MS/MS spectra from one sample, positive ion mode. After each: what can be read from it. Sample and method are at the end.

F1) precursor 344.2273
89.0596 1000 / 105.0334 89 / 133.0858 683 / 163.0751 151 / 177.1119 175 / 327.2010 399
[M+NH4]+ of C14H30O8: heptaethylene glycol, OCCOCCOCCOCCOCCOCCOCCO. Class: Organooxygen compounds. Confidence 0.95. Retention 2.4 min.
Annotated peaks: 89.0596 = C4H9O2+; 105.0334 = C7H5O+; 133.0858 = C6H13O3+; 163.0751 = C10H11O2+; 177.1119 = C8H17O4+; 327.2010 = C14H31O8+
Ranked candidates for C14H30O8 [M+NH4]+: heptaethylene glycol, OCCOCCOCCOCCOCCOCCOCCO, p=95%; none of these, p=5%

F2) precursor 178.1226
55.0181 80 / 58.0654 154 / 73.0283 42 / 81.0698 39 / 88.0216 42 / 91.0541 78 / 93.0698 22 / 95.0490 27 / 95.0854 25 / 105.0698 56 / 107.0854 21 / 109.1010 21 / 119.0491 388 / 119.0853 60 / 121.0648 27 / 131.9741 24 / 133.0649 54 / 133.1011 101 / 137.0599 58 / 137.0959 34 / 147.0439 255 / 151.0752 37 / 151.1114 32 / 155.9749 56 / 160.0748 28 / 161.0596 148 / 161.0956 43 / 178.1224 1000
The ion is C11H16NO+. Confidence 0.94. Retention 2.4 min.
Annotated peaks: 55.0181 = C3H3O+; 58.0654 = C3H8N+; 81.0698 = C6H9+; 91.0541 = C7H7+; 93.0698 = C7H9+; 95.0490 = C6H7O+; 95.0854 = C7H11+; 105.0698 = C8H9+; 107.0854 = C8H11+; 109.1010 = C8H13+; 119.0491 = C8H7O+; 119.0853 = C9H11+; 121.0648 = C8H9O+; 133.0649 = C9H9O+; 133.1011 = C10H13+; 137.0959 = C9H13O+; 151.1114 = C10H15O+; 161.0956 = C11H13O+; 178.1224 = precursor
Ranked candidates for C11H16NO [M]+: trimethyl(phenacyl)azanium, C[N+](C)(C)CC(=O)c1ccccc1, p=33%; none of these, p=67%

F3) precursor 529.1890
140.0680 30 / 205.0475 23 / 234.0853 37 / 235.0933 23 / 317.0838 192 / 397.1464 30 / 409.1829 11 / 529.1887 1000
C22H34NaO13+; most likely C22H34O13 as [M+Na]+. No structure assigned. Confidence 0.94. Retention 2.4 min.
Annotated peaks: 205.0475 = C9H10NaO4+; 234.0853 = C11H15NaO4+•; 235.0933 = C11H16NaO4+; 317.0838 = C11H18NaO9+; 397.1464 = C17H26NaO9+; 409.1829 = C19H30NaO8+; 529.1887 = precursor

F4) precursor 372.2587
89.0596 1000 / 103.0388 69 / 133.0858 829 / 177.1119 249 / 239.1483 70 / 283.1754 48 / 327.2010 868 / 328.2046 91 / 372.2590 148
C16H38NO8+; most likely C16H34O8 as [M+NH4]+. No structure assigned. Class: Organooxygen compounds. Confidence 0.94. Retention 2.4 min.
Annotated peaks: 89.0596 = C4H9O2+; 103.0388 = C4H7O3+; 133.0858 = C6H13O3+; 177.1119 = C8H17O4+; 239.1483 = C10H23O6+; 283.1754 = C12H27O7+; 327.2010 = C14H31O8+; 372.2590 = precursor
Ranked candidates for C16H34O8 [M+NH4]+: CCOCCOCCOCCOCCOCCOCCOCCO, p=20%; none of these, p=80%

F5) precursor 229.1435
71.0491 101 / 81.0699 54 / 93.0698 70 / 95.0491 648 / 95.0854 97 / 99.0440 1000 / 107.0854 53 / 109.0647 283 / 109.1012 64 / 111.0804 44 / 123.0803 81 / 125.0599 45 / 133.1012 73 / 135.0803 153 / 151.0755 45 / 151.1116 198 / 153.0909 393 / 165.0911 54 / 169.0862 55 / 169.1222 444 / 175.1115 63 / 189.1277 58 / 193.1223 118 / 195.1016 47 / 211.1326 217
The ion is C12H21O4+. Confidence 1.00. Retention 2.4 min.
Annotated peaks: 71.0491 = C4H7O+; 81.0699 = C6H9+; 93.0698 = C7H9+; 95.0491 = C6H7O+; 95.0854 = C7H11+; 99.0440 = C5H7O2+; 107.0854 = C8H11+; 109.0647 = C7H9O+; 109.1012 = C8H13+; 111.0804 = C7H11O+; 123.0803 = C8H11O+; 125.0599 = C7H9O2+; 133.1012 = C10H13+; 135.0803 = C9H11O+; 151.0755 = C9H11O2+; 151.1116 = C10H15O+; 153.0909 = C9H13O2+; 165.0911 = C10H13O2+; 169.0862 = C9H13O3+; 169.1222 = C10H17O2+; 175.1115 = C12H15O+; 193.1223 = C12H17O2+; 195.1016 = C11H15O3+; 211.1326 = C12H19O3+

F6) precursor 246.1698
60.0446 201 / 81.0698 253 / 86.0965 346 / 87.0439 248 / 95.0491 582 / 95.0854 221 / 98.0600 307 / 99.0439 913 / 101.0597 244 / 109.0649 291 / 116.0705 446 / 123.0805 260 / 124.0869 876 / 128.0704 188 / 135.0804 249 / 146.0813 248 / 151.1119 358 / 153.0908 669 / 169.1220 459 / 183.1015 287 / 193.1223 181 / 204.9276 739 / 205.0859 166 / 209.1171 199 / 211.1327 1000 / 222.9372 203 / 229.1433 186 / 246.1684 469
The ion is C12H24NO4+. Confidence 0.93. Retention 2.5 min.
Annotated peaks: 81.0698 = C6H9+; 87.0439 = C4H7O2+; 95.0491 = C6H7O+; 95.0854 = C7H11+; 99.0439 = C5H7O2+; 101.0597 = C5H9O2+; 109.0649 = C7H9O+; 123.0805 = C8H11O+; 135.0804 = C9H11O+; 151.1119 = C10H15O+; 153.0908 = C9H13O2+; 169.1220 = C10H17O2+; 183.1015 = C10H15O3+; 193.1223 = C12H17O2+; 211.1327 = C12H19O3+; 229.1433 = C12H21O4+; 246.1684 = precursor

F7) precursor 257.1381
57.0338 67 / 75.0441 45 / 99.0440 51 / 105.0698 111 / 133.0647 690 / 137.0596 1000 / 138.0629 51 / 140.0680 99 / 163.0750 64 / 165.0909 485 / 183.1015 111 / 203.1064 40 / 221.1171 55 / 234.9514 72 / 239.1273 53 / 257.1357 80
The ion is C13H21O5+. Confidence 0.99. Retention 2.5 min.
Annotated peaks: 57.0338 = C3H5O+; 75.0441 = C3H7O2+; 99.0440 = C5H7O2+; 105.0698 = C8H9+; 133.0647 = C9H9O+; 137.0596 = C8H9O2+; 163.0750 = C10H11O2+; 165.0909 = C10H13O2+; 183.1015 = C10H15O3+; 203.1064 = C13H15O2+; 221.1171 = C13H17O3+; 239.1273 = C13H19O4+; 257.1357 = precursor

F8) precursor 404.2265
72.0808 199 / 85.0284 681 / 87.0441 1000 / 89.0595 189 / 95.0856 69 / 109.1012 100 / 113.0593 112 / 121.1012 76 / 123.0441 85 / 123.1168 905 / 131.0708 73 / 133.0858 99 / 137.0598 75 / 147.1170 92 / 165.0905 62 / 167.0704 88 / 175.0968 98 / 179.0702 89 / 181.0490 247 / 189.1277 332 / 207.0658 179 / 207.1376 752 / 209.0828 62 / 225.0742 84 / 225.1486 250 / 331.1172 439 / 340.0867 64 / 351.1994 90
C19H34NO8+; most likely C19H30O8 as [M+NH4]+. No structure assigned. Class: Prenol lipids. Confidence 0.93. Retention 2.5 min.
Annotated peaks: 85.0284 = C4H5O2+; 87.0441 = C4H7O2+; 89.0595 = C4H9O2+; 95.0856 = C7H11+; 109.1012 = C8H13+; 113.0593 = C6H9O2+; 121.1012 = C9H13+; 123.0441 = C7H7O2+; 123.1168 = C9H15+; 131.0708 = C6H11O3+; 133.0858 = C6H13O3+; 137.0598 = C8H9O2+; 147.1170 = C11H15+; 165.0905 = C10H13O2+; 167.0704 = C9H11O3+; 175.0968 = C8H15O4+; 179.0702 = C10H11O3+; 181.0490 = C9H9O4+; 189.1277 = C13H17O+; 207.0658 = C11H11O4+; 207.1376 = C13H19O2+; 225.1486 = C13H21O3+
Ranked candidates for C19H30O8 [M+NH4]+: CC(=O)C=C(O)C1=C(C)CC(OC2OC(CO)C(O)C(O)C2O)CC1(C)C, p=22%; CC(=O)C=CC12OC1(C)CC(OC1OC(CO)C(O)C(O)C1O)CC2(C)C, p=8%; Sonchuionoside C, CC(=O)C=CC1=C(C)C(O)C(OC2OC(CO)C(O)C(O)C2O)CC1(C)C, p=6%; Citroside A, CC(=O)C=C=C1C(C)(C)CC(O)CC1(C)OC1OC(CO)C(O)C(O)C1O, p=4%; none of these, p=60%

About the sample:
Source given for the study: built environment
MS platform: Q Exactive
Method: C18 positive ESI Q Exactive Plus
Extract: 50% ethanol
Surface location: door_handle_labOrOffice
Setting: office building
Material: linoleum surface swab
Study: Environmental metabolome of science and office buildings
Keywords: built environment
